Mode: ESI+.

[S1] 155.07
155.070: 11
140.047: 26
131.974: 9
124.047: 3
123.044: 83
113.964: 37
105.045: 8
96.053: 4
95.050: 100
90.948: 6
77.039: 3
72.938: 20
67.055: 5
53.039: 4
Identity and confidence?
Putatively Hydroxytyrosol (C8H10O3, [M+H]+): OCCc1ccc(O)c(O)c1. Class: Phenols. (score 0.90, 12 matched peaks). Elutes at 118 s.
Peak assignments: m/z 155.070 C8H11O3+ precursor | m/z 140.047 C7H8O3+• | m/z 123.044 C7H7O2+ (CH4O lost) | m/z 95.050 C6H7O+ (C2H4O2 lost) | m/z 67.055 C5H7+ (C3H4O3 lost) | m/z 53.039 C4H5+

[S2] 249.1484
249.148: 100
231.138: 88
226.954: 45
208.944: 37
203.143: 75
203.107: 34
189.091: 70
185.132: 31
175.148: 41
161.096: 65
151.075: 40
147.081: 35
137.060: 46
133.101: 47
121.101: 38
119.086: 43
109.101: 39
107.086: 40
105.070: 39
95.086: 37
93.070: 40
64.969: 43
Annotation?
[M+H]+ of C15H20O3. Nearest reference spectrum parthenolide, C=C1C(=O)OC2C1CCC(C)=CCCC1(C)OC21; the fit is partial, so an isomer is as likely. The spectrum does not separate it from Eremofortin B (C=C(C)C1CC2(C)C(=CC1=O)C1OC1C(O)C2C). (Lipids and lipid-like molecules / Prenol lipids). Elutes at 218 s.
Peak assignments: m/z 249.148 C15H21O3+ precursor | m/z 231.138 C15H19O2+ (H2O lost) | m/z 203.143 C14H19O+ (CH2O2 lost) | m/z 203.107 C13H15O2+ (C2H6O lost) | m/z 189.091 C12H13O2+ (C3H8O lost) | m/z 185.132 C14H17+ (CH2O2 + H2O lost) | m/z 175.148 C13H19+ (C2H2O3 lost) | m/z 161.096 C11H13O+ (C4H8O2 lost) | m/z 151.075 C9H11O2+ (C6H10O lost) | m/z 147.081 C10H11O+ | m/z 137.060 C8H9O2+ | m/z 133.101 C10H13+ | m/z 121.101 C9H13+ | m/z 119.086 C9H11+ | m/z 109.101 C8H13+ | m/z 107.086 C8H11+ | m/z 105.070 C8H9+ | m/z 95.086 C7H11+ | m/z 93.070 C7H9+

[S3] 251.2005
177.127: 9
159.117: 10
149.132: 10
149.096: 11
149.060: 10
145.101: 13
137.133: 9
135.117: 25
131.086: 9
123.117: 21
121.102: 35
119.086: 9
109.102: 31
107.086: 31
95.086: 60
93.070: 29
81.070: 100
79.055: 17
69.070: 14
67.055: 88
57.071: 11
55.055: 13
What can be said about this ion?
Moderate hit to Sclareolide, CC1(C)CCCC2(C)C1CCC1(C)OC(=O)CC12; C16H26O2 as [M+H]+. The formula is firmer than the structure. (Naphthofurans). Elutes at 302 s.
Peak assignments: m/z 149.132 C11H17+ | m/z 135.117 C10H15+ | m/z 121.102 C9H13+ | m/z 119.086 C9H11+ | m/z 109.102 C8H13+ | m/z 107.086 C8H11+ | m/z 95.086 C7H11+ | m/z 93.070 C7H9+ | m/z 81.070 C6H9+ | m/z 79.055 C6H7+ | m/z 69.070 C5H9+ | m/z 67.055 C5H7+ | m/z 57.071 C4H9+ | m/z 55.055 C4H7+

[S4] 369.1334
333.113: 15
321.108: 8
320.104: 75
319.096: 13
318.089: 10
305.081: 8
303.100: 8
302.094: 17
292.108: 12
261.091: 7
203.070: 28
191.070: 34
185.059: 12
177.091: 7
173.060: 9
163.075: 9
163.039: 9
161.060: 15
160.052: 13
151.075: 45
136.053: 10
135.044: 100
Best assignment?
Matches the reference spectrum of Kaerophyllin. Formula C21H20O6, ion [M+H]+, structure COc1ccc(C=C2C(=O)OCC2Cc2ccc3c(c2)OCO3)cc1OC. Belongs to Lignans, neolignans and related compounds / Furanoid lignans. Elutes at 267 s.
Peak assignments: m/z 333.113 C21H17O4+ (2 H2O lost) | m/z 320.104 C20H16O4+• | m/z 305.081 C19H13O4+ (C2H8O2 lost) | m/z 302.094 C20H14O3+• | m/z 203.070 C12H11O3+ | m/z 191.070 C11H11O3+ | m/z 185.059 C12H9O2+ | m/z 177.091 C11H13O2+ | m/z 173.060 C11H9O2+ | m/z 163.075 C10H11O2+ | m/z 163.039 C9H7O3+ caffeoyl acylium | m/z 161.060 C10H9O2+ | m/z 160.052 C10H8O2+• | m/z 151.075 C9H11O2+ | m/z 135.044 C8H7O2+ methylenedioxybenzyl or methoxybenzoyl

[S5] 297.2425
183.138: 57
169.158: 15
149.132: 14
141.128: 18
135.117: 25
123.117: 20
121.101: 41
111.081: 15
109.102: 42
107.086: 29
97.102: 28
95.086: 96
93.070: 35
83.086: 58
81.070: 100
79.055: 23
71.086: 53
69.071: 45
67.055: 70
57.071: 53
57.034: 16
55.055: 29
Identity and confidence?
Neutral formula C18H34O4 ([M+H-H2O]+); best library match 8-hydroxy-8-(3-octyloxiran-2-yl)octanoic acid, SMILES C1(CCCCCCCC)OC1C(O)CCCCCCC(=O)O. Lipid shorthand: FA 18:1;O2. Compound class: Organic acids and derivatives > Hydroxy acids and derivatives. Elutes at 375 s.
Peak assignments: m/z 183.138 C11H19O2+ | m/z 149.132 C11H17+ | m/z 141.128 C9H17O+ | m/z 135.117 C10H15+ | m/z 123.117 C9H15+ | m/z 121.101 C9H13+ | m/z 111.081 C7H11O+ | m/z 109.102 C8H13+ | m/z 107.086 C8H11+ | m/z 97.102 C7H13+ | m/z 95.086 C7H11+ | m/z 93.070 C7H9+ | m/z 83.086 C6H11+ | m/z 81.070 C6H9+ | m/z 79.055 C6H7+ | m/z 71.086 C5H11+ | m/z 69.071 C5H9+ | m/z 67.055 C5H7+ | m/z 57.071 C4H9+ | m/z 55.055 C4H7+

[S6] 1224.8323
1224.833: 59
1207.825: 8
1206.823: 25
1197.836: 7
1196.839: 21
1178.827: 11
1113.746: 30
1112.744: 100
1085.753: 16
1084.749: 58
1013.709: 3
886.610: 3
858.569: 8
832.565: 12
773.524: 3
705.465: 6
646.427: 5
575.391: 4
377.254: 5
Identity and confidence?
C62H111N11NaO12+ fits the precursor and fragments; [M+Na]+ of C62H111N11O12. Structure not assigned. Elutes at 415 s.
Peak assignments: m/z 1224.833 C62H111N11NaO12+ precursor | m/z 1206.823 C62H109N11NaO11+ (H2O lost) | m/z 1196.839 C61H111N11NaO11+ (CO lost) | m/z 1178.827 C61H109N11NaO10+ (CH2O2 lost)

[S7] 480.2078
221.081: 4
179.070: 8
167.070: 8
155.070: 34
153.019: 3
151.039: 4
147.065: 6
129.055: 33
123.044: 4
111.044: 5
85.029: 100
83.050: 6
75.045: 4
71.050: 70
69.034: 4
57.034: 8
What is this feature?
Putatively Hexopyranoside, 3,4-dimethoxyphenyl 6-O-(6-deoxy-alpha-L-mannopyranosyl)- (C20H30O12, [M+NH4]+): COc1ccc(OC2OC(COC3OC(C)C(O)C(O)C3O)C(O)C(O)C2O)cc1OC No standard was run, so an isomer is possible. Class: Organic oxygen compounds > Organooxygen compounds. Elutes at 80 s.
Peak assignments: m/z 221.081 C12H13O4+ | m/z 179.070 C10H11O3+ | m/z 167.070 C9H11O3+ | m/z 155.070 C8H11O3+ | m/z 147.065 C6H11O4+ | m/z 129.055 C6H9O3+ | m/z 111.044 C6H7O2+ | m/z 85.029 C4H5O2+ | m/z 83.050 C5H7O+ | m/z 75.045 C3H7O2+ | m/z 71.050 C4H7O+ | m/z 69.034 C4H5O+ | m/z 57.034 C3H5O+

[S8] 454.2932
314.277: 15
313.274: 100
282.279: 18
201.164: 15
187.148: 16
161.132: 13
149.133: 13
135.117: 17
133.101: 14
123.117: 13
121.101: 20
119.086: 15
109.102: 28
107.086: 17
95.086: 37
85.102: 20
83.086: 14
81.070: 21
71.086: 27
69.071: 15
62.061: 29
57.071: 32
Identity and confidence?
Level 3: LPE 16:0 | C21H44NO7P | [M+H]+. Elutes at 359 s.
Peak assignments: m/z 313.274 C19H37O3+ | m/z 282.279 C18H36NO+ | m/z 201.164 C15H21+ | m/z 187.148 C14H19+ | m/z 161.132 C12H17+ | m/z 149.133 C11H17+ | m/z 135.117 C10H15+ | m/z 133.101 C10H13+ | m/z 123.117 C9H15+ | m/z 121.101 C9H13+ | m/z 119.086 C9H11+ | m/z 109.102 C8H13+ | m/z 107.086 C8H11+ | m/z 95.086 C7H11+ | m/z 85.102 C6H13+ | m/z 83.086 C6H11+ | m/z 81.070 C6H9+ | m/z 71.086 C5H11+ | m/z 69.071 C5H9+ | m/z 62.061 C2H8NO+ | m/z 57.071 C4H9+

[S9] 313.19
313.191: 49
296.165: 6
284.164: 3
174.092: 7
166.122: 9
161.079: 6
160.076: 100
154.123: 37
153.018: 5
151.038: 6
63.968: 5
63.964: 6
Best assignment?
[M+H]+ of C19H24N2O2. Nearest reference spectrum 10-hydroxygeissoschizol, c12c([nH]c3ccc(O)cc13)C1CC(CCO)C(=CC)CN1CC2; the fit is partial, so an isomer is as likely. Compound class: Organoheterocyclic compounds > Indoles and derivatives. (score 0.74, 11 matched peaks). Elutes at 84 s.
Peak assignments: m/z 313.191 C19H25N2O2+ precursor | m/z 296.165 C19H22NO2+ (NH3 lost) | m/z 284.164 C18H22NO2+ (CH3N lost) | m/z 174.092 C11H12NO+ | m/z 166.122 C10H16NO+ | m/z 160.076 C10H10NO+ | m/z 154.123 C9H16NO+

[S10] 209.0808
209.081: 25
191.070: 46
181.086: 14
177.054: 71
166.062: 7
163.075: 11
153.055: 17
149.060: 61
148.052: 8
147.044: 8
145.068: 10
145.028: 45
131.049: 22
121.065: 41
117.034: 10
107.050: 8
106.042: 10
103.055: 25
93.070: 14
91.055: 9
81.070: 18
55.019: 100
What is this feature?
C11H12O4, seen as [M+H]+. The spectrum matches Sinapaldehyde, COc1cc(C=CC=O)cc(OC)c1O (MSI level 2). Compound class: Benzenoids > Phenols. Elutes at 140 s.
Peak assignments: m/z 209.081 C11H13O4+ precursor | m/z 191.070 C11H11O3+ (H2O lost) | m/z 177.054 C10H9O3+ feruloyl acylium | m/z 153.055 C8H9O3+ from *c1cc(OC)c(O)c(OC)c1 | m/z 149.060 C9H9O2+ (C2H4O2 lost) | m/z 147.044 C9H7O2+ coumaroyl acylium | m/z 145.028 C9H5O2+ (C2H8O2 lost) | m/z 131.049 C9H7O+ (C2H6O3 lost) | m/z 121.065 C8H9O+ (C3H4O3 lost) | m/z 117.034 C8H5O+ (C3H8O3 lost) | m/z 107.050 C7H7O+ | m/z 103.055 C8H7+ | m/z 93.070 C7H9+ | m/z 91.055 C7H7+ benzyl/tropylium | m/z 55.019 C3H3O+

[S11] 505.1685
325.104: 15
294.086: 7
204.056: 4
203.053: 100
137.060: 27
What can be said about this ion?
Neutral formula C23H30O11 ([M+Na]+); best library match Hovetrichoside A, SMILES COc1cc(C(CO)C(OC2OC(CO)C(O)C(O)C2O)c2ccc(O)c(OC)c2)ccc1O. No standard was run, so an isomer is possible. Class: Phenylpropanoids and polyketides / Stilbenes. Elutes at 80 s.
Peak assignments: m/z 203.053 C6H12NaO6+ | m/z 137.060 C8H9O2+

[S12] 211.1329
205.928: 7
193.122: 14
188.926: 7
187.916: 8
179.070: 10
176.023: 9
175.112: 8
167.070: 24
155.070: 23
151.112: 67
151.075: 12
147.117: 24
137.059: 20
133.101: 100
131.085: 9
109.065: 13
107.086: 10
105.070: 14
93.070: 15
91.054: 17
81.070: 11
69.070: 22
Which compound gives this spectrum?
[M+H]+, C12H18O3, CCC=CCC1C(=O)CCC1CC(=O)O, Jasmonic acid [level 2]. Belongs to Lipids and lipid-like molecules > Fatty Acyls. Elutes at 197 s.
Peak assignments: m/z 193.122 C12H17O2+ (H2O lost) | m/z 175.112 C12H15O+ (2 H2O lost) | m/z 155.070 C8H11O3+ from *CC1C(=O)CCC1CC(=O)O | m/z 151.112 C10H15O+ from *C1CCC(=O)C1CC=CCC | m/z 151.075 C9H11O2+ (C3H8O lost) | m/z 147.117 C11H15+ (CH2O2 + H2O lost) | m/z 137.059 C8H9O2+ (C4H10O lost) | m/z 133.101 C10H13+ (C2H6O3 lost) | m/z 131.085 C10H11+ (C2H8O3 lost) | m/z 109.065 C7H9O+ | m/z 107.086 C8H11+ | m/z 105.070 C8H9+ | m/z 93.070 C7H9+ | m/z 91.054 C7H7+ | m/z 81.070 C6H9+ | m/z 69.070 C5H9+ from *CC=CCC

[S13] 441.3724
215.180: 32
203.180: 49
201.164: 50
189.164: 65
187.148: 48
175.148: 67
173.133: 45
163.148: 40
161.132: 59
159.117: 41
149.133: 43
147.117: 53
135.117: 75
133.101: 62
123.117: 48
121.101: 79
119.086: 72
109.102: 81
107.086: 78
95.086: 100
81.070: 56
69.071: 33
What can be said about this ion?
[M+H]+ of Soyaspongenol C (C30H48O2); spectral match. CC1(C)C=CC2(C)CCC3(C)C(=CCC4C5(C)CCC(O)C(C)(CO)C5CCC43C)C2C1 The isomer 22-Hydoxy-2-hopen-1-one (CC(C)(O)C1CCC2(C)C1CCC1(C)C2CCC2C3(C)C(=O)C=CC(C)(C)C3CCC21C) fits about as well. Belongs to Lipids and lipid-like molecules / Prenol lipids. Elutes at 337 s.
Peak assignments: m/z 215.180 C16H23+ | m/z 203.180 C15H23+ | m/z 201.164 C15H21+ | m/z 189.164 C14H21+ | m/z 187.148 C14H19+ | m/z 175.148 C13H19+ | m/z 173.133 C13H17+ | m/z 163.148 C12H19+ | m/z 161.132 C12H17+ | m/z 159.117 C12H15+ | m/z 149.133 C11H17+ | m/z 147.117 C11H15+ | m/z 135.117 C10H15+ | m/z 133.101 C10H13+ | m/z 123.117 C9H15+ | m/z 121.101 C9H13+ | m/z 119.086 C9H11+ | m/z 109.102 C8H13+ | m/z 107.086 C8H11+ | m/z 95.086 C7H11+ | m/z 81.070 C6H9+

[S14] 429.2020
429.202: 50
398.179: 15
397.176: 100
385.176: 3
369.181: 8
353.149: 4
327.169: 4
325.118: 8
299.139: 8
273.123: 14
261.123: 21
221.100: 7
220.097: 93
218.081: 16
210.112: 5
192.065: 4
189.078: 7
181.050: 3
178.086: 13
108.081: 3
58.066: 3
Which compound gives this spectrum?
Isomajdine, C23H28N2O6, [M+H]+, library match (level 2). SMILES c12c(ccc(OC)c1OC)C1(CCN3CC4C(C)OC=C(C(=O)OC)C4CC31)C(=O)N2. Compound class: Organoheterocyclic compounds > Indoles and derivatives. Elutes at 130 s.
Peak assignments: m/z 429.202 C23H29N2O6+ precursor | m/z 397.176 C22H25N2O5+ (CH4O lost) | m/z 385.176 C21H25N2O5+ (C2H4O lost) | m/z 369.181 C21H25N2O4+ from *C1=COC(C)C2CN3CCC4(C(=O)Nc5c4ccc(OC)c5OC)C3CC12 | m/z 325.118 C18H17N2O4+ | m/z 273.123 C15H17N2O3+ | m/z 261.123 C14H17N2O3+ | m/z 220.097 C12H14NO3+ | m/z 218.081 C12H12NO3+ | m/z 210.112 C11H16NO3+ | m/z 178.086 C10H12NO2+ | m/z 108.081 C7H10N+

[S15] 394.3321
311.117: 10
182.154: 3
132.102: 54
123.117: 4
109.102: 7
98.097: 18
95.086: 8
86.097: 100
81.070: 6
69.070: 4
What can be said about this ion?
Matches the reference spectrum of FA 18:2 amide of leucine: C24H43NO3, ion [M+H]+. Class: N-acyl amide. Elutes at 425 s.
Peak assignments: m/z 182.154 C11H20NO+ | m/z 132.102 C6H14NO2+ | m/z 123.117 C9H15+ | m/z 109.102 C8H13+ | m/z 98.097 C6H12N+ | m/z 95.086 C7H11+ | m/z 86.097 C5H12N+ | m/z 81.070 C6H9+ | m/z 69.070 C5H9+

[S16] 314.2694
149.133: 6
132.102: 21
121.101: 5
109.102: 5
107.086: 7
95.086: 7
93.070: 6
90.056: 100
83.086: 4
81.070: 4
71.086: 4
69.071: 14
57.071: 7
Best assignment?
Level 3: C18H35NO3 | [M+H]+ | CCCCCCCCCCCCCCC(=O)NC(C)C(=O)O or isomer The spectrum does not place double bonds or branches. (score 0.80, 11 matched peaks). Elutes at 414 s.
Peak assignments: m/z 109.102 C8H13+ | m/z 95.086 C7H11+ | m/z 90.056 C3H8NO2+ | m/z 83.086 C6H11+ | m/z 81.070 C6H9+ | m/z 71.086 C5H11+ | m/z 69.071 C5H9+ | m/z 57.071 C4H9+

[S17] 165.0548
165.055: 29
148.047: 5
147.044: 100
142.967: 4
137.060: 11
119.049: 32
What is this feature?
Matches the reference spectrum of p-coumaric acid. Formula C9H8O3, ion [M+H]+, structure O=C(O)C=Cc1ccc(O)cc1. The spectrum does not separate it from 3-hydroxycinnamic acid (O=C(O)C=Cc1cccc(O)c1). Belongs to Phenylpropanoids and polyketides > Cinnamic acids and derivatives. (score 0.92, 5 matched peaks). Elutes at 93 s.
Peak assignments: m/z 165.055 C9H9O3+ precursor | m/z 147.044 C9H7O2+ (H2O lost) | m/z 119.049 C8H7O+ (CH2O2 lost)

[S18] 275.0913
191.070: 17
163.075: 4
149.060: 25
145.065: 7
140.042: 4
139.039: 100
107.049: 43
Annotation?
[M+H]+ of Afzelechin (C15H14O5); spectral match. OC1Cc2c(O)cc(O)cc2OC1c1ccc(O)cc1. Belongs to Flavonoids. Elutes at 108 s.
Peak assignments: m/z 191.070 C11H11O3+ (C4H4O2 lost) | m/z 163.075 C10H11O2+ | m/z 149.060 C9H9O2+ | m/z 145.065 C10H9O+ | m/z 139.039 C7H7O3+ | m/z 107.049 C7H7O+ hydroxybenzyl

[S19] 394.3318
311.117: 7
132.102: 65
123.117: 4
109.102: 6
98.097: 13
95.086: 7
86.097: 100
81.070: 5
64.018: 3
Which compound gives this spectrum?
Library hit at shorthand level: FA 18:2 amide of leucine | C24H43NO3 | [M+H]+. Class: N-acyl amide. Elutes at 369 s.
Peak assignments: m/z 132.102 C6H14NO2+ | m/z 123.117 C9H15+ | m/z 109.102 C8H13+ | m/z 95.086 C7H11+ | m/z 86.097 C5H12N+ | m/z 81.070 C6H9+

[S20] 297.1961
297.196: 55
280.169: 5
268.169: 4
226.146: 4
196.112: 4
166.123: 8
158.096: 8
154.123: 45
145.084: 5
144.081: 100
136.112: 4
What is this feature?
Formula C19H24N2O, ion [M+H]+. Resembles Antirhine (C=CC(CO)C1CCN2CCc3c([nH]c4ccccc34)C2C1) but not peak for peak; possibly an isomer. Belongs to Organoheterocyclic compounds > Indoles and derivatives. Elutes at 140 s.
Peak assignments: m/z 297.196 C19H25N2O+ precursor | m/z 196.112 C14H14N+ | m/z 166.123 C10H16NO+ | m/z 158.096 C11H12N+ | m/z 154.123 C9H16NO+ | m/z 144.081 C10H10N+ | m/z 136.112 C9H14N+

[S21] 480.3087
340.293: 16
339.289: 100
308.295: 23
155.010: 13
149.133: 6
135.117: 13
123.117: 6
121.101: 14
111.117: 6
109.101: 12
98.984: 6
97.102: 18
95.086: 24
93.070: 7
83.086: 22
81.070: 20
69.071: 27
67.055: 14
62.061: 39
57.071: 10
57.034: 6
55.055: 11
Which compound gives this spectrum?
Lipid: LPE 18:1 (C23H46NO7P, [M+H]+). Elutes at 370 s.
Peak assignments: m/z 339.289 C21H39O3+ | m/z 308.295 C20H38NO+ | m/z 155.010 C3H8O5P+ | m/z 149.133 C11H17+ | m/z 135.117 C10H15+ | m/z 123.117 C9H15+ | m/z 121.101 C9H13+ | m/z 111.117 C8H15+ | m/z 109.101 C8H13+ | m/z 98.984 H4O4P+ | m/z 97.102 C7H13+ | m/z 95.086 C7H11+ | m/z 93.070 C7H9+ | m/z 83.086 C6H11+ | m/z 81.070 C6H9+ | m/z 69.071 C5H9+ | m/z 67.055 C5H7+ | m/z 62.061 C2H8NO+ | m/z 57.071 C4H9+ | m/z 57.034 C3H5O+ | m/z 55.055 C4H7+

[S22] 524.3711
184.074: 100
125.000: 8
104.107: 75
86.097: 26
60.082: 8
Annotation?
LPC 18:0, C26H54NO7P, [M+H]+; lysophosphatidylcholine by its class-specific fragments. Elutes at 408 s.
Peak assignments: m/z 184.074 C5H15NO4P+ | m/z 125.000 C2H6O4P+ | m/z 104.107 C5H14NO+ | m/z 86.097 C5H12N+ | m/z 60.082 C3H10N+

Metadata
Source: Euphorbiaceae
MS platform: Q-Exactive Plus
Preparation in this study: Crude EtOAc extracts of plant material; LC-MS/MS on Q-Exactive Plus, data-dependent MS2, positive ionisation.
Sample metadata: setting: New Caledonia; method: Q-Exactive Plus, ddMS2, positive mode; material: plant crude extract; extract: ethyl acetate
Project: New Caledonian Euphorbiaceae part2
